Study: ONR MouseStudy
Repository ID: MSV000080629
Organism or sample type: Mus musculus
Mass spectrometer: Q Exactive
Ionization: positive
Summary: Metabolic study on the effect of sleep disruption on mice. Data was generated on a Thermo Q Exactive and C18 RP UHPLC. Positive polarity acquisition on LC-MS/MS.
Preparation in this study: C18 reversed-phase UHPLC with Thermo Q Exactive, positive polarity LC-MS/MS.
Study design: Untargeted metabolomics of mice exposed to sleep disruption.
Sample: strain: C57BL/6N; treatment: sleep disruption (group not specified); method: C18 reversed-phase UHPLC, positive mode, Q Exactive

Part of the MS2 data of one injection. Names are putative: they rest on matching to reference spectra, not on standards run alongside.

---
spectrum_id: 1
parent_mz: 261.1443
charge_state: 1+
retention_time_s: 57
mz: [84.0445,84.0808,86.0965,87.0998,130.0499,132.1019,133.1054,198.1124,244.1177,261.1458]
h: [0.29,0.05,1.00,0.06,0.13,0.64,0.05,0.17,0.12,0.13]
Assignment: [M+H]+ of gamma-Glutamylleucine (C11H20N2O5); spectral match. CC(C)CC(NC(=O)CCC(N)C(=O)O)C(=O)O A positional isomer or stereoisomer could give the same spectrum. (Organic acids and derivatives > Carboxylic acids and derivatives).
Peak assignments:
  261.1458 C11H21N2O5+ (precursor)
  244.1177 C11H18NO5+
  198.1124 C10H16NO3+
  132.1019 C6H14NO2+
  130.0499 C5H8NO3+
  86.0965 C5H12N+
  84.0445 C4H6NO+

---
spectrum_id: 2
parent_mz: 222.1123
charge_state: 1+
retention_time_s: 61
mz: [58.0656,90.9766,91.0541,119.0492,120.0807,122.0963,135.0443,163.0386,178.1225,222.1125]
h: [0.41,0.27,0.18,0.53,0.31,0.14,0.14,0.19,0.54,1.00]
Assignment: Ion formula C12H16NO3+; adduct and structure open. Estimated probability 1.00.
Peak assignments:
  222.1125 C12H16NO3+ (precursor)
  178.1225 C11H16NO+
  163.0386 C9H7O3+
  135.0443 C8H7O2+
  122.0963 C8H12N+
  120.0807 C8H10N+
  119.0492 C8H7O+
  91.0541 C7H7+
  58.0656 C3H8N+

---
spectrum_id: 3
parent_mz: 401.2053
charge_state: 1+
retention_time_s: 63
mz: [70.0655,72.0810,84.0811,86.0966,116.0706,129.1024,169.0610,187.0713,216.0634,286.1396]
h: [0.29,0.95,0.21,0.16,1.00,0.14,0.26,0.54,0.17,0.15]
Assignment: Ion C17H29N4O7+, likely [M+H]+ of C17H28N4O7; structure open. Estimated probability 0.98.
Peak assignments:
  286.1396 C12H20N3O5+
  187.0713 C7H11N2O4+
  169.0610 C7H9N2O3+
  129.1024 C6H13N2O+
  116.0706 C5H10NO2+
  86.0966 C5H12N+
  84.0811 C5H10N+
  72.0810 C4H10N+
  70.0655 C4H8N+
Ranked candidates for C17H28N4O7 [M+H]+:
  CC(C)C(NC(=O)CNC(=O)C(N)CCC(=O)O)C(=O)N1CCCC1C(=O)O (in silico): 0.19
  something else: 0.81

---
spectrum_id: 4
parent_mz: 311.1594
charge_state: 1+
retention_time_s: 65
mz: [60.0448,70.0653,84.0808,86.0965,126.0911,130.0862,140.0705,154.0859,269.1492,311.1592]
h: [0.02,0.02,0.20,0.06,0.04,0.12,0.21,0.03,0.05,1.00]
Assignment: Ion C15H23N2O5+, likely [M+H]+ of C15H22N2O5; structure open. Likely class: Carboxylic acids and derivatives. Estimated probability 0.98.
Peak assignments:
  311.1592 C15H23N2O5+ (precursor)
  269.1492 C13H21N2O4+
  154.0859 C8H12NO2+
  140.0705 C7H10NO2+
  130.0862 C6H12NO2+
  126.0911 C7H12NO+
  86.0965 C5H12N+
  84.0808 C5H10N+
  70.0653 C4H8N+
  60.0448 C2H6NO+
Ranked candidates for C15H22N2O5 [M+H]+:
  COc1cn(CCCCC(NC(C)=O)C(=O)O)c(C)cc1=O (in silico): 0.07
  CCc1c(O)c(=O)ccn1CCCCC(NC(C)=O)C(=O)O (in silico): 0.03
  something else: 0.90

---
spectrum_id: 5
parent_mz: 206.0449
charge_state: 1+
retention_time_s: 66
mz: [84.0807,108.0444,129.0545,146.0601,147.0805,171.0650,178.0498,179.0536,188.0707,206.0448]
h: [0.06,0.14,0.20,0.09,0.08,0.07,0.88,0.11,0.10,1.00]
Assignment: Ion formula C10H8NO4+; adduct and structure open. Estimated probability 1.00.
Peak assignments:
  206.0448 C10H8NO4+ (precursor)
  178.0498 C9H8NO3+
  108.0444 C6H6NO+
Ranked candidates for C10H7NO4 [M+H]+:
  xanthurenic acid, O=C(O)c1cc(O)c2cccc(O)c2n1: 0.10
  something else: 0.90

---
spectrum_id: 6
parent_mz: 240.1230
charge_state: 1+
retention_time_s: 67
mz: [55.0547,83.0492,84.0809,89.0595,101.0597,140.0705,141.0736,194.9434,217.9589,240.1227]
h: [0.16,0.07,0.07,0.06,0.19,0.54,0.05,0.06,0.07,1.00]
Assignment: Ion formula C12H18NO4+; adduct and structure open. Estimated probability 0.99.
Peak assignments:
  240.1227 C12H18NO4+ (precursor)
  140.0705 C7H10NO2+
  101.0597 C5H9O2+
  89.0595 C4H9O2+
  84.0809 C5H10N+
  83.0492 C5H7O+
  55.0547 C4H7+
Ranked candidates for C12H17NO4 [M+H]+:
  CCc1c(O)c(=O)ccn1CCCCC(=O)O (in silico): 0.17
  something else: 0.83

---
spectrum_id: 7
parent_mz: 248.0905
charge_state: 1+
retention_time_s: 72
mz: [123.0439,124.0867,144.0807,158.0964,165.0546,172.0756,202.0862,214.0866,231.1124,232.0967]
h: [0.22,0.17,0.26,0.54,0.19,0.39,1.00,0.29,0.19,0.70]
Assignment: Ion C13H14NO4+, likely [M+H]+ of C13H13NO4; structure open. Estimated probability 0.91.
Peak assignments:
  202.0862 C12H12NO2+
  172.0756 C11H10NO+
  165.0546 C9H9O3+
  158.0964 C11H12N+
  144.0807 C10H10N+
  123.0439 C7H7O2+
Ranked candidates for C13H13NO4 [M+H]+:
  2-(but-2-ynoylamino)-3-(4-hydroxyphenyl)propanoic acid, CC#CC(=O)NC(Cc1ccc(O)cc1)C(=O)O: 0.38
  something else: 0.62

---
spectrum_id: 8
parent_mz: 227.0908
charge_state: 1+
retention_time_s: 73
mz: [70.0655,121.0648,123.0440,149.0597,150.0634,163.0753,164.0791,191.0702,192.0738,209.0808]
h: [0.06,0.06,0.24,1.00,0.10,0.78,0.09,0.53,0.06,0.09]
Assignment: Ion C11H15O5+, likely [M+H]+ of C11H14O5; structure open. Estimated probability 0.99.
Peak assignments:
  209.0808 C11H13O4+
  191.0702 C11H11O3+
  163.0753 C10H11O2+
  149.0597 C9H9O2+
  123.0440 C7H7O2+
  121.0648 C8H9O+
Ranked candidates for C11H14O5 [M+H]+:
  4-Hydroxy-5-(3,5-dihydroxyphenyl)valeric acid, O=C(O)CCC(O)Cc1cc(O)cc(O)c1: 0.13
  O=C(O)CC(O)CCc1cc(O)cc(O)c1 (in silico): 0.03
  something else: 0.84

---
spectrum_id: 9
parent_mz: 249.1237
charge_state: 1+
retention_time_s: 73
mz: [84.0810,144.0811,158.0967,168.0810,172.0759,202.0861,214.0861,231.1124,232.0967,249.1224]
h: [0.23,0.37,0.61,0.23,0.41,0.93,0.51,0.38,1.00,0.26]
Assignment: Ion formula C13H17N2O3+; adduct and structure open. Estimated probability 0.99.
Peak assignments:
  249.1224 C13H17N2O3+ (precursor)
  232.0967 C13H14NO3+
  231.1124 C13H15N2O2+
  214.0861 C13H12NO2+
  202.0861 C12H12NO2+
  172.0759 C11H10NO+
  168.0810 C12H10N+
  158.0967 C11H12N+
  144.0811 C10H10N+
  84.0810 C5H10N+

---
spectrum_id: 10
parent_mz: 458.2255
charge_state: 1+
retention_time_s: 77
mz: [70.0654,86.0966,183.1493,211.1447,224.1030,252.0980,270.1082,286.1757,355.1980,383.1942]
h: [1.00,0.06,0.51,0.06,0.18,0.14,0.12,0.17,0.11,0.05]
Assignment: Ion C19H32N5O8+, likely [M+H]+ of C19H31N5O8; structure open. Likely class: Polypeptides. Estimated probability 0.99.
Peak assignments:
  383.1942 C17H27N4O6+
  355.1980 C16H27N4O5+
  286.1757 C13H24N3O4+
  270.1082 C11H16N3O5+
  252.0980 C11H14N3O4+
  224.1030 C10H14N3O3+
  211.1447 C11H19N2O2+
  183.1493 C10H19N2O+
  86.0966 C5H12N+
  70.0654 C4H8N+

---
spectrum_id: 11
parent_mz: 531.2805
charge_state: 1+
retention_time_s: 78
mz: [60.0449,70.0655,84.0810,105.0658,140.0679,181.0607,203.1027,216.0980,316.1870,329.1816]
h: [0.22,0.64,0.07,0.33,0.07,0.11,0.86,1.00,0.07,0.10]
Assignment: Ion C22H39N6O9+, likely [M+H]+ of C22H38N6O9; structure open. Likely class: Polypeptides. Estimated probability 0.92.
Peak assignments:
  316.1870 C14H26N3O5+
  216.0980 C8H14N3O4+
  181.0607 C8H9N2O3+
  105.0658 C3H9N2O2+
  84.0810 C5H10N+
  70.0655 C4H8N+
  60.0449 C2H6NO+

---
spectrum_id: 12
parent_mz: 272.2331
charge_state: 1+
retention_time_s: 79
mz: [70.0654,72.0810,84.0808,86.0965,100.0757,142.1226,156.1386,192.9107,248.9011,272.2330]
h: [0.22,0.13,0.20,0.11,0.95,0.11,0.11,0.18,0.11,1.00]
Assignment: Ion formula C14H30N3O2+; adduct and structure open. Estimated probability 0.93.
Peak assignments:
  272.2330 C14H30N3O2+ (precursor)
  156.1386 C9H18NO+
  142.1226 C8H16NO+
  100.0757 C5H10NO+
  86.0965 C5H12N+
  84.0808 C5H10N+
  72.0810 C4H10N+
  70.0654 C4H8N+
